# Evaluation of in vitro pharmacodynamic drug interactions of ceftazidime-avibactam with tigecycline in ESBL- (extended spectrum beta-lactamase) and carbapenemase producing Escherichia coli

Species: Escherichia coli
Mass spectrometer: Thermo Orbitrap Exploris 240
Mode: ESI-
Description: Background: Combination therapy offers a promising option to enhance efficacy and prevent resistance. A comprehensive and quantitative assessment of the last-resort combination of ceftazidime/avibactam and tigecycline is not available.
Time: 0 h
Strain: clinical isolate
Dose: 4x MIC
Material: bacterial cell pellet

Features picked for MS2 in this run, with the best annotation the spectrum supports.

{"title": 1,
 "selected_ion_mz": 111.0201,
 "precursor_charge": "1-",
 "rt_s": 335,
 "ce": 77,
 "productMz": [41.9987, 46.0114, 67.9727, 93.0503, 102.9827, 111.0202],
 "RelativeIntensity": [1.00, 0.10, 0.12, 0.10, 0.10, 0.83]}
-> The ion is C4H3N2O2-. (p = 1.00).
Assigned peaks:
41.9987 CNO- (C3H3NO lost)
111.0202 precursor

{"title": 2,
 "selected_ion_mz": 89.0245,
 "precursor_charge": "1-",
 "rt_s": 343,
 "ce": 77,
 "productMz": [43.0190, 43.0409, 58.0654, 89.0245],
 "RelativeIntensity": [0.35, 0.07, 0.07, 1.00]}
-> The ion is C3H5O3-. (p = 1.00).
Assigned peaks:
43.0190 C2H3O- (CH2O2 lost)
89.0245 precursor

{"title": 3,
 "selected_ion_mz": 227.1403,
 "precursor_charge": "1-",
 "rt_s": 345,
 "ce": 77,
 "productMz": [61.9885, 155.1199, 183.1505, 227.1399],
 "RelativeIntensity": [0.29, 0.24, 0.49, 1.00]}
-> The ion is C11H19N2O3-. (p = 0.99).
Assigned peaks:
155.1199 C8H15N2O- (C3H4O2 lost)
183.1505 C10H19N2O- (CO2 lost)
227.1399 precursor

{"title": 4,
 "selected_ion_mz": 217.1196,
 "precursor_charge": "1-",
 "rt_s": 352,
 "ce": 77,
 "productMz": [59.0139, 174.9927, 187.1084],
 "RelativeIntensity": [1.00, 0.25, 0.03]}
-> The ion is C9H17N2O4-. (p = 0.99).
Assigned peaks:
59.0139 C2H3O2- (C7H14N2O2 lost)

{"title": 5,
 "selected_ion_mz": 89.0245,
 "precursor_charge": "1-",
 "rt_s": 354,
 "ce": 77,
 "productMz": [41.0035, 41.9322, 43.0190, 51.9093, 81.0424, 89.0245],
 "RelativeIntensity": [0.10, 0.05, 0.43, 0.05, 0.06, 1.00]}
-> The ion is C3H5O3-. (p = 1.00).
Assigned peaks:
41.0035 C2HO- (CH4O2 lost)
43.0190 C2H3O- (CH2O2 lost)
89.0245 precursor

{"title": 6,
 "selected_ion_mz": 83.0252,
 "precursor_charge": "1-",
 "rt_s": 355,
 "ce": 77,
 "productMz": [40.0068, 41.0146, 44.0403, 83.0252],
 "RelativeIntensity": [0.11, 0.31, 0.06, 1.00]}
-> The ion is C3H3N2O-. (p = 1.00).
Candidates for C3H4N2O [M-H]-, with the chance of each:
1,3-Dihydroimidazol-2-one, O=c1[nH]cc[nH]1, p=0.11
none of these, p=0.89

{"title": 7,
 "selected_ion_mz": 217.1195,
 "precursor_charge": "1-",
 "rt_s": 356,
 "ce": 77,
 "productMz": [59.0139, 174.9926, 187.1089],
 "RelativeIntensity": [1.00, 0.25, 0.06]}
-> The ion is C9H17N2O4-. (p = 0.99).
Assigned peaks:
59.0139 C2H3O2- (C7H14N2O2 lost)
187.1089 C8H15N2O3- (CH2O lost)

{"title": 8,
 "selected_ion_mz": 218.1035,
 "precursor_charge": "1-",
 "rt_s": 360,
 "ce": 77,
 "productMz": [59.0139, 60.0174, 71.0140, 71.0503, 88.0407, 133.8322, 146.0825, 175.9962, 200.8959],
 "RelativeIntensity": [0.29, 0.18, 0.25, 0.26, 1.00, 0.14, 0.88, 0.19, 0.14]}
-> [M-H]- of C9H17NO5. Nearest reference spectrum pantothenic acid, CC(C)(CO)C(O)C(=O)NCCC(=O)O; the fit is partial, so an isomer is as likely. Belongs to Organooxygen compounds.
Assigned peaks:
59.0139 C2H3O2- (C7H13NO3 lost)
71.0140 C3H3O2- (C6H13NO3 lost)
71.0503 C4H7O- (C5H9NO4 lost)
88.0407 C3H6NO2- (C6H10O3 lost)
146.0825 C6H12NO3- (C3H4O2 lost)
